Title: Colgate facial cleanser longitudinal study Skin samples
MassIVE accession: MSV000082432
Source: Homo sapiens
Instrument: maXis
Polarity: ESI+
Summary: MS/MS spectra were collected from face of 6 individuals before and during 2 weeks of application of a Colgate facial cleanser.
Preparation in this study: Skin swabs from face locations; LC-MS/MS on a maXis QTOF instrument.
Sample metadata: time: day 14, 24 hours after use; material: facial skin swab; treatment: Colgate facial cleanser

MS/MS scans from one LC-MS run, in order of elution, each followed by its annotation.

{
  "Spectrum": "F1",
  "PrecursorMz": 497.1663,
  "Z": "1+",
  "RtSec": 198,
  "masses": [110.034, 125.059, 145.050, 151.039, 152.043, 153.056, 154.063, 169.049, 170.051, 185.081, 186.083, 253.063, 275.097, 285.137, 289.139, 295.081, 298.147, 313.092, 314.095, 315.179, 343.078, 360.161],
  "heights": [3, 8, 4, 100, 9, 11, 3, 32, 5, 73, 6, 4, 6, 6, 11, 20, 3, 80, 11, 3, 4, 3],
  "label": ["", "C7H9O2+", "", "C8H7O3+", "", "", "", "C8H9O4+", "", "C9H13O4+", "", "", "C8H19O10+", "", "", "C14H15O7+", "", "C14H17O8+", "", "", "", ""]
}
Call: Ion C23H29O12+, likely [M+H]+ of C23H28O12; structure open. Class: Tannins.
Candidates for C23H28O12 [M+H]+, with the chance of each: COc1cc(C(=O)OCC2OC(Oc3cc(OC)c(OC)c(OC)c3)C(O)C(O)C2O)ccc1O 44% | other 56%

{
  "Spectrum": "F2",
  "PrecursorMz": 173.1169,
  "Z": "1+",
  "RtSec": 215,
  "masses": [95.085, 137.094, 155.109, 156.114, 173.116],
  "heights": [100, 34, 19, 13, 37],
  "label": ["C7H11+", "", "", "", "precursor"]
}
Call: Ion C9H17O3+, likely [M+H]+ of C9H16O3; structure open.
Candidates for C9H16O3 [M+H]+, with the chance of each: Hexacyclonate, O=C(O)CC1(CO)CCCCC1 19% | other 81%

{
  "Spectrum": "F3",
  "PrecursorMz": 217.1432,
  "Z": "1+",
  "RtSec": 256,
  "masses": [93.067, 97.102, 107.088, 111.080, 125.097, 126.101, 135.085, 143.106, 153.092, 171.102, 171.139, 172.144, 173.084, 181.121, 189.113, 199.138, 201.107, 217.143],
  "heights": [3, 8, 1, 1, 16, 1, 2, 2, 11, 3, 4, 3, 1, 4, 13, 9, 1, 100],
  "label": ["", "C7H13+", "", "C7H11O+", "C8H13O+", "", "", "C8H15O2+", "C9H13O2+", "C9H15O3+", "C10H19O2+", "", "", "", "C9H17O4+", "", "", "precursor"]
}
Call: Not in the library, but it fragments like Diethyl azelate (CCOC(=O)CCCCCCCC(=O)OCC) offset by -28.0313 = -C2H4. 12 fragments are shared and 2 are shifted. That gives C11H20O4 ([M+H]+). The formula is firmer than the structure.

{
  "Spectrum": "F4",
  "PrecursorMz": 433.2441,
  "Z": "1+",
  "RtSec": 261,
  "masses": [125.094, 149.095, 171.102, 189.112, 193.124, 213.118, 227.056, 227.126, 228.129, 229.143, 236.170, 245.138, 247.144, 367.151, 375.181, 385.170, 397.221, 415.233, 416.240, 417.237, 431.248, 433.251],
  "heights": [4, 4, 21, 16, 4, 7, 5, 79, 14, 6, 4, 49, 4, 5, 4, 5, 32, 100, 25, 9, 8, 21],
  "label": ["", "", "C9H15O3+", "C9H17O4+", "", "", "C10H11O6+", "C12H19O4+", "", "C12H21O4+", "", "C12H21O5+", "", "", "", "", "C21H33O7+", "C21H35O8+", "", "", "", ""]
}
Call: Best ion formula, uncertain: C21H37O9+.

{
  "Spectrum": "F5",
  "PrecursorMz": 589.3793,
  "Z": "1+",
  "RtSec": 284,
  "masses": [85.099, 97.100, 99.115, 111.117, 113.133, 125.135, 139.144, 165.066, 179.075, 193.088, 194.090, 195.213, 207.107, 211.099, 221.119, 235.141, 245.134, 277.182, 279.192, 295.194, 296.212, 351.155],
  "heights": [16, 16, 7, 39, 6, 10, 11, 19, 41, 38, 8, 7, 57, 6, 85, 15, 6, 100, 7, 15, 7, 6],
  "label": ["", "C7H13+", "", "C8H15+", "C8H17+", "", "", "", "C7H15O3S+", "C8H17O3S+", "", "", "", "C8H19O4S+", "", "", "", "C14H29O3S+", "", "C14H31O4S+", "", ""]
}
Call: The ion is C28H61O8S2+.

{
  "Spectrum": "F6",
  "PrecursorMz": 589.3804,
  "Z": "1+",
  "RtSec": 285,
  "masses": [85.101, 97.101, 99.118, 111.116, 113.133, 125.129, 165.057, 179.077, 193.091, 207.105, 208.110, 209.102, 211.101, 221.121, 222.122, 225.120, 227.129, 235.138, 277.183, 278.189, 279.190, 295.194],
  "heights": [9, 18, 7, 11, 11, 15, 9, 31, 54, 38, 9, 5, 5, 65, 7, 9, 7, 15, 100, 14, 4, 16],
  "label": ["C6H13+", "C7H13+", "", "C8H15+", "C8H17+", "", "C6H13O3S+", "", "", "C9H19O3S+", "", "", "C8H19O4S+", "C10H21O3S+", "", "", "C12H19O4+", "C11H23O3S+", "C14H29O3S+", "", "", "C14H31O4S+"]
}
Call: The ion is C28H61O8S2+.

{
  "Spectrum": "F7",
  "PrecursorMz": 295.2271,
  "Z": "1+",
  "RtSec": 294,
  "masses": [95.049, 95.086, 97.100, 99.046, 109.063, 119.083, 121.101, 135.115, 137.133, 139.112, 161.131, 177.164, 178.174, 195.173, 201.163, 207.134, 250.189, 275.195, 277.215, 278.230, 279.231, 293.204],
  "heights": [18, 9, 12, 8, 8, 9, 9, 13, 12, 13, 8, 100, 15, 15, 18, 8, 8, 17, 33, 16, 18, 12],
  "label": ["C6H7O+", "C7H11+", "C7H13+", "", "C7H9O+", "", "C9H13+", "", "C10H17+", "C9H15O+", "C12H17+", "C13H21+", "", "C13H23O+", "C15H21+", "", "", "", "C18H29O2+", "", "", ""]
}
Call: The ion is C18H31O3+.

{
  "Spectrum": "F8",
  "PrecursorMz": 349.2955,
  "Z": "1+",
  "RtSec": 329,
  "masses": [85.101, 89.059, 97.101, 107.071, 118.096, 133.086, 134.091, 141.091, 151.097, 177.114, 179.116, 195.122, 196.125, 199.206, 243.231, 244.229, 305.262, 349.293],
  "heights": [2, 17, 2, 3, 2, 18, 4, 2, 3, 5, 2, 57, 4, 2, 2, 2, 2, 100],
  "label": ["", "", "C7H13+", "C4H11O3+", "", "", "", "", "C6H15O4+", "", "", "C8H19O5+", "", "", "", "", "", ""]
}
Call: Ion C19H41O5+, likely [M+H]+ of C19H40O5; structure open. Class: Organooxygen compounds.
Candidates for C19H40O5 [M+H]+, with the chance of each: 2-[2-[2-(2-undecoxyethoxy)ethoxy]ethoxy]ethanol, CCCCCCCCCCCOCCOCCOCCOCCO 7% | 2-[2-[2-(2-undecan-2-yloxyethoxy)ethoxy]ethoxy]ethanol, CCCCCCCCCC(C)OCCOCCOCCOCCO 6% | other 87%

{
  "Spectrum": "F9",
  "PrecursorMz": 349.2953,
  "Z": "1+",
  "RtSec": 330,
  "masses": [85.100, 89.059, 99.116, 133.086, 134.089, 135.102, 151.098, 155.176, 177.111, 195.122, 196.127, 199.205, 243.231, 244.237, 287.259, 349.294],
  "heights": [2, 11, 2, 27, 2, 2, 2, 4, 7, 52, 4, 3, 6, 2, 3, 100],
  "label": ["C6H13+", "", "C7H15+", "", "", "", "", "", "", "C8H19O5+", "", "C13H27O+", "C15H31O2+", "", "C17H35O3+", "precursor"]
}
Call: Ion C19H41O5+, likely [M+H]+ of C19H40O5; structure open. Class: Organooxygen compounds.
Candidates for C19H40O5 [M+H]+, with the chance of each: 2-[2-[2-(2-undecoxyethoxy)ethoxy]ethoxy]ethanol, CCCCCCCCCCCOCCOCCOCCOCCO 7% | 2-[2-[2-(2-undecan-2-yloxyethoxy)ethoxy]ethoxy]ethanol, CCCCCCCCCC(C)OCCOCCOCCOCCO 6% | other 87%

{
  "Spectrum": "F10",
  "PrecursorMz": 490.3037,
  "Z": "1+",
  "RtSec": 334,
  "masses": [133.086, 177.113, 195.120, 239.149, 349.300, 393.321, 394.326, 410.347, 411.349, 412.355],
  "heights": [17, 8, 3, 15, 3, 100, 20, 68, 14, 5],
  "label": ["C6H13O3+", "C8H17O4+", "", "C10H23O6+", "", "C21H45O6+", "", "", "", ""]
}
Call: Ion C21H48NO9S+, likely [M+NH4]+ of C21H44O9S; structure open. Class: Organic sulfuric acids and derivatives.
Candidates for C21H44O9S [M+NH4]+, with the chance of each: CCCCCCCCCCCOCCOCCOCCOCCOCCOS(=O)(=O)O (in silico) 17% | other 83%

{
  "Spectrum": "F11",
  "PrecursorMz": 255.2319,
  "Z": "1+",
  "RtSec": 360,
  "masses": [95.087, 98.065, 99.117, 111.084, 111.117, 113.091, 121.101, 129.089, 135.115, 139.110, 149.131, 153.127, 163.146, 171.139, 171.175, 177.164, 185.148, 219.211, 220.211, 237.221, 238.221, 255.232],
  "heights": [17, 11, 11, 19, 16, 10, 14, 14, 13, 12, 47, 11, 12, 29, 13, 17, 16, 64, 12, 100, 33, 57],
  "label": ["", "", "C7H15+", "", "C8H15+", "", "C9H13+", "", "", "", "", "C10H17O+", "", "C10H19O2+", "C11H23O+", "C13H21+", "", "C16H27+", "", "C16H29O+", "", "precursor"]
}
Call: The ion is C16H31O2+.

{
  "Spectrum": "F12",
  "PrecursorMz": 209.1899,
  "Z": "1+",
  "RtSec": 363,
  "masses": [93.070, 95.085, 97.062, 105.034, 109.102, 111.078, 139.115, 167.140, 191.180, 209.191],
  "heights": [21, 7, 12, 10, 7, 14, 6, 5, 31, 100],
  "label": ["C7H9+", "C7H11+", "", "", "C8H13+", "", "", "", "C14H23+", "precursor"]
}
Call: The ion is C14H25O+. May be an in-source fragment.

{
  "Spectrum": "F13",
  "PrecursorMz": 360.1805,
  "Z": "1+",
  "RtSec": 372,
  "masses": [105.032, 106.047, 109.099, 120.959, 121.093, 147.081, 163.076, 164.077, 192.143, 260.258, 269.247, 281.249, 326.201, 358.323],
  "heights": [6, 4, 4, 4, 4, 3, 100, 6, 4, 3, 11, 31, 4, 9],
  "label": ["C7H5O+", "", "", "", "", "", "C10H11O2+", "", "", "", "", "", "", ""]
}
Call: The ion is C20H26NO5+.

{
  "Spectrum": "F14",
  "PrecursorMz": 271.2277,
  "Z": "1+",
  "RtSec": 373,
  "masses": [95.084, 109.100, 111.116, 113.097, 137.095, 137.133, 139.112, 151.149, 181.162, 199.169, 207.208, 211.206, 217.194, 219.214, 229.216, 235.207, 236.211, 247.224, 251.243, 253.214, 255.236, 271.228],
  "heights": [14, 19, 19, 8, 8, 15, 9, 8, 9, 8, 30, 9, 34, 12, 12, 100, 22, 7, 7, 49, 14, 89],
  "label": ["C7H11+", "C8H13+", "C8H15+", "C7H13O+", "C9H13O+", "C10H17+", "C9H15O+", "C11H19+", "", "C12H23O2+", "", "C14H27O+", "C16H25+", "", "C14H29O2+", "C16H27O+", "", "", "", "C16H29O2+", "", "precursor"]
}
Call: The ion is C16H31O3+.

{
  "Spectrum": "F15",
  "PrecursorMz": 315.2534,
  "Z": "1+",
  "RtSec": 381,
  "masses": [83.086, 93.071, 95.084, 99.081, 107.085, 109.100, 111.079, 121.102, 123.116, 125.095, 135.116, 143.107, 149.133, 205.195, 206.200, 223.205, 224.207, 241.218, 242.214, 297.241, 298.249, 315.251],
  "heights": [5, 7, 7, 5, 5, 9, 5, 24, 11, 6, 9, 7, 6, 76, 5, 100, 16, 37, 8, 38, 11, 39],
  "label": ["C6H11+", "", "", "C6H11O+", "C8H11+", "C8H13+", "", "C9H13+", "C9H15+", "C8H13O+", "C10H15+", "C8H15O2+", "C11H17+", "C15H25+", "", "C15H27O+", "", "C15H29O2+", "", "C18H33O3+", "", "precursor"]
}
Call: Ion C18H35O4+, likely [M+H]+ of C18H34O4; structure open. Class: Glycerolipids.

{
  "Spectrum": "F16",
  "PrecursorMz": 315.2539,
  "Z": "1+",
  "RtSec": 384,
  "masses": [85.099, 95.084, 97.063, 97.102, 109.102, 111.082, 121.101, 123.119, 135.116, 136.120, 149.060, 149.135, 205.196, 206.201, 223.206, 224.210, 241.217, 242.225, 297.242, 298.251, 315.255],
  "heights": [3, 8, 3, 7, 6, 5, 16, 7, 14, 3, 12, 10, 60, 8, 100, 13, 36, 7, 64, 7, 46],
  "label": ["", "C7H11+", "", "C7H13+", "C8H13+", "", "C9H13+", "", "C10H15+", "", "", "", "C15H25+", "", "C15H27O+", "", "C15H29O2+", "", "C18H33O3+", "", "precursor"]
}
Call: Ion C18H35O4+, likely [M+H]+ of C18H34O4; structure open. Class: Glycerolipids.

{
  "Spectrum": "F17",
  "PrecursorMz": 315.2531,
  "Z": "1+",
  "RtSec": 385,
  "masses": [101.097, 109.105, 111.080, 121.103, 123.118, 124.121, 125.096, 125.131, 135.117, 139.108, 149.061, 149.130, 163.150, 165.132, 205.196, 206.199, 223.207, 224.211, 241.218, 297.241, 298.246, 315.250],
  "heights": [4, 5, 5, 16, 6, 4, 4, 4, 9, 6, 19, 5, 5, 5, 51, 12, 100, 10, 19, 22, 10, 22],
  "label": ["C6H13O+", "", "C7H11O+", "", "", "", "C8H13O+", "C9H17+", "C10H15+", "", "", "", "", "", "C15H25+", "", "C15H27O+", "", "", "C18H33O3+", "", "precursor"]
}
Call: Ion C18H35O4+, likely [M+H]+ of C18H34O4; structure open. Class: Glycerolipids.

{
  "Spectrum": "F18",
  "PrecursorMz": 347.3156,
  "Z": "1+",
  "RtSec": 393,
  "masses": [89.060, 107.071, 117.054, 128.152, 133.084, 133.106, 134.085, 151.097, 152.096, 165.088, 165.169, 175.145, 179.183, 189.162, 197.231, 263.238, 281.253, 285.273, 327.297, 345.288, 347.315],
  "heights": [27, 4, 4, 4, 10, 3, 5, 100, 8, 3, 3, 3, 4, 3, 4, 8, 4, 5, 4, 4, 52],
  "label": ["", "C4H11O3+", "C5H9O3+", "", "", "", "", "C6H15O4+", "", "", "", "", "", "", "", "C18H31O+", "", "", "", "", "precursor"]
}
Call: Ion C20H43O4+, likely [M+H]+ of C20H42O4; structure open. Class: Organooxygen compounds.
Candidates for C20H42O4 [M+H]+, with the chance of each: 2-[2-(2-tetradecoxyethoxy)ethoxy]ethanol, CCCCCCCCCCCCCCOCCOCCOCCO 44% | 2-[2-(2-tetradecan-7-yloxyethoxy)ethoxy]ethanol, CCCCCCCC(CCCCCC)OCCOCCOCCO 4% | 2-[2-(2-tetradecan-5-yloxyethoxy)ethoxy]ethanol, CCCCCCCCCC(CCCC)OCCOCCOCCO 4% | other 48%

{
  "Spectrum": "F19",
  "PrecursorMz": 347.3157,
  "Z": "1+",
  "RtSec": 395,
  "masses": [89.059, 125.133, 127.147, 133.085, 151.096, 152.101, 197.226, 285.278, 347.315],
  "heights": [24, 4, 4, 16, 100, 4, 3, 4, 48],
  "label": ["", "", "C9H19+", "", "C6H15O4+", "", "", "C18H37O2+", "precursor"]
}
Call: The ion is C20H43O4+. Class: Organooxygen compounds.

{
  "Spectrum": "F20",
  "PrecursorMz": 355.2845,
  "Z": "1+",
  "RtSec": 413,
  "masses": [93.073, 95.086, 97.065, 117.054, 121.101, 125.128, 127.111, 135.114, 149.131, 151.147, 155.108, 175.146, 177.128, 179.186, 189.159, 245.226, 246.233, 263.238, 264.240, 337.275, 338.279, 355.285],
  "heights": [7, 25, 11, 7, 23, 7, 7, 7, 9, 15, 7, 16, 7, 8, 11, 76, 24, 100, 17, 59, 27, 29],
  "label": ["", "C7H11+", "C6H9O+", "", "C9H13+", "", "", "", "", "C11H19+", "", "", "", "", "", "C18H29+", "", "C18H31O+", "", "C21H37O3+", "", "precursor"]
}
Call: Tentative: MG 18:2 (C21H38O4, [M+H]+). The chain is known only by its carbons and double bonds. (monoacylglycerol)
